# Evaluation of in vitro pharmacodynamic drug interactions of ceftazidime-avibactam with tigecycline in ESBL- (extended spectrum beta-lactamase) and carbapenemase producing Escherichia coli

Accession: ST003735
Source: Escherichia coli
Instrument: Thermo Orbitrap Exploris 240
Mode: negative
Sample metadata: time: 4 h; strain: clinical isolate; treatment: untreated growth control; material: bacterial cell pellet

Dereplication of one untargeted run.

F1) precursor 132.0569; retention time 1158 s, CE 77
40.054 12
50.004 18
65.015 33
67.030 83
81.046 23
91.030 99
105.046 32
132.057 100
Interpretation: Composition C7H6N3-; not identified further. Confidence 1.00.
Annotated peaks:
- 132.057 precursor
- 105.046 C6H5N2- loss of HCN
- 91.030 C5H3N2- loss of C2H3N
- 67.030 C3H3N2- loss of C4H3N
- 65.015 C3HN2- loss of C4H5N
- 50.004 C3N- loss of C4H6N2

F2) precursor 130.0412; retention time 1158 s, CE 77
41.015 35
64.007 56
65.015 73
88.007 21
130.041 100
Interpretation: C7H4N3-; most likely C7H5N3 as [M-H]-. No structure assigned. Confidence 0.93.
Annotated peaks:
- 130.041 precursor
- 65.015 C3HN2- loss of C4H3N
- 64.007 C3N2-•
Chance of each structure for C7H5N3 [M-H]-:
- 7% benzimidazol-2-imine, N=C1N=c2ccccc2=N1
- 5% (4-iminocyclohexa-2,5-dien-1-ylidene)cyanamide, N#CN=C1C=CC(=N)C=C1
- 3% Cc1[nH]c(C#N)cc1C#N (in silico)
- 85% something else

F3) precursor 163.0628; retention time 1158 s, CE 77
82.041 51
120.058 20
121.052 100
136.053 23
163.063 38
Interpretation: C7H7N4O-; most likely C7H8N4O as [M-H]-. No structure assigned. Confidence 0.98.
Annotated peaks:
- 163.063 precursor
- 136.053 C6H6N3O- loss of HCN
- 121.052 C5H5N4- loss of C2H2O
- 120.058 C6H6N3- loss of HNCO
- 82.041 C3H4N3- loss of C4H3NO

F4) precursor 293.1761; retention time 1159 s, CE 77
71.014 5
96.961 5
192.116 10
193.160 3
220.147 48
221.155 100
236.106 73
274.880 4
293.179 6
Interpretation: Not annotated.

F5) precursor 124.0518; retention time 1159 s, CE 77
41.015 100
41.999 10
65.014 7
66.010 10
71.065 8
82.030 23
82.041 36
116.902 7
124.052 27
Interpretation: Composition C5H6N3O-; not identified further. Confidence 1.00.
Annotated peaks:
- 124.052 precursor
- 82.041 C3H4N3- loss of C2H2O
- 82.030 C4H4NO- loss of CH2N2
- 65.014 C3HN2- loss of C2H5NO
- 41.999 CNO- loss of C4H6N2

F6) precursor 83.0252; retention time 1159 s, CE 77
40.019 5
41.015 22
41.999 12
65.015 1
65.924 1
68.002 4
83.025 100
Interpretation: Composition C3H3N2O-; not identified further. Confidence 1.00.
Annotated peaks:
- 83.025 precursor
- 68.002 C2N2O-•
- 65.015 C3HN2- loss of H2O
- 41.999 CNO- loss of C2H3N
- 40.019 C2H2N- loss of HNCO

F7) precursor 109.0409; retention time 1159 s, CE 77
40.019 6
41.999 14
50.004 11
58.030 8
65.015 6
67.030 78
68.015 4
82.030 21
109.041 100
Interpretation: Composition C5H5N2O-; not identified further. Confidence 1.00.
Annotated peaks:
- 109.041 precursor
- 82.030 C4H4NO- loss of HCN
- 68.015 C3H2NO- loss of C2H3N
- 67.030 C3H3N2- loss of C2H2O
- 65.015 C3HN2- loss of C2H4O
- 50.004 C3N- loss of C2H5NO
- 41.999 CNO- loss of C4H5N
- 40.019 C2H2N- loss of C3H3NO

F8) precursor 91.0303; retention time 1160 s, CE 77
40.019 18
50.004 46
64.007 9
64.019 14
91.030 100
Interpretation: Composition C5H3N2-; not identified further. Confidence 1.00.
Annotated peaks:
- 91.030 precursor
- 64.019 C4H2N- loss of HCN
- 64.007 C3N2-•
- 50.004 C3N- loss of C2H3N

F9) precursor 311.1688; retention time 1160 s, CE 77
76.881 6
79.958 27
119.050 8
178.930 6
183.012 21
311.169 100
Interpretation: C17H27O3S-; most likely C17H28O3S as [M-H]-. No structure assigned. Likely class: Benzene and substituted derivatives. Confidence 0.94.
Annotated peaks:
- 311.169 precursor
- 183.012 C8H7O3S- loss of C9H20
- 119.050 C8H7O- loss of C9H20O2S
Chance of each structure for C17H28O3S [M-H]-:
- 25% C11-LAS, CCCCCCC(CCCC)c1ccc(S(=O)(=O)O)cc1
- 5% 4-undecan-3-ylbenzenesulfonic acid, CCCCCCCCC(CC)c1ccc(S(=O)(=O)O)cc1
- 70% something else

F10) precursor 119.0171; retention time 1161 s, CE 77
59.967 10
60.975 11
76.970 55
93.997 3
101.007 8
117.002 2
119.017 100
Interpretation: Best ion formula, uncertain: C4H7O2S-. Likely class: Sulfonyls. Confidence 0.51.
Annotated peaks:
- 119.017 precursor
- 101.007 C4H5OS- loss of H2O
- 76.970 CHO2S- loss of C3H6
- 60.975 CHOS- loss of C3H6O

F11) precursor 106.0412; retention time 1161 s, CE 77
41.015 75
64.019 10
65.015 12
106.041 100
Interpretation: Composition C5H4N3-; not identified further. Confidence 1.00.
Annotated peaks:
- 106.041 precursor
- 65.015 C3HN2- loss of C2H3N
- 64.019 C4H2N- loss of CH2N2

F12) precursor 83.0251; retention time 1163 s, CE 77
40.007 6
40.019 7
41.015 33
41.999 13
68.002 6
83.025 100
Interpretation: Composition C3H3N2O-; not identified further. Confidence 1.00.
Annotated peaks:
- 83.025 precursor
- 68.002 C2N2O-•
- 41.999 CNO- loss of C2H3N
- 40.019 C2H2N- loss of HNCO
